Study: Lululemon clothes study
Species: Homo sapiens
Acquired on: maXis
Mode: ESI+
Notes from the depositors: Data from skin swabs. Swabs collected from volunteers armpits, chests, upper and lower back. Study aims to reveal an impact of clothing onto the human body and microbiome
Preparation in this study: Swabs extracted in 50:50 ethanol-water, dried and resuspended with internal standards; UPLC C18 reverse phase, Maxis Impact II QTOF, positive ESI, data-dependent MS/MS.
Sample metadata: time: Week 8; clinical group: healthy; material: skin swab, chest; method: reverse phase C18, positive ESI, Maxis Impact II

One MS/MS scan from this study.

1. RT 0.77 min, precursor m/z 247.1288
84.0449 | 13 C4H6NO+ (C6H13NO4 lost); 97.0671 | 11; 104.0523 | 26; 113.1096 | 10; 132.1026 | 22 C6H14NO2+ (C4H5NO3 lost); 133.1054 | 10; 142.1051 | 13; 150.0520 | 9; 156.0733 | 10; 156.1006 | 9 C8H14NO2+ (C2H5NO3 lost); 166.0848 | 24 C9H12NO2+ (CH7NO3 lost); 167.0859 | 9; 170.1139 | 12; 171.1213 | 10; 174.1847 | 14; 176.0479 | 10; 183.1143 | 11 C9H15N2O2+ (CH2O2 + H2O lost); 187.1062 | 13 C8H15N2O3+ (C2H4O2 lost); 189.9957 | 12; 201.1228 | 54 C9H17N2O3+ (CH2O2 lost); 202.0732 | 15 C8H12NO5+ (C2H7N lost); 202.1282 | 10; 208.0130 | 10; 211.1053 | 11 C10H15N2O3+ (2 H2O lost); 212.0914 | 48 C10H14NO4+ (H2O + NH3 lost); 220.0000 | 9; 229.1179 | 37 C10H17N2O4+ (H2O lost); 247.1297 | 100 C10H19N2O5+ precursor
Assignment: Composition C10H19N2O5+; not identified further. (p = 0.91)
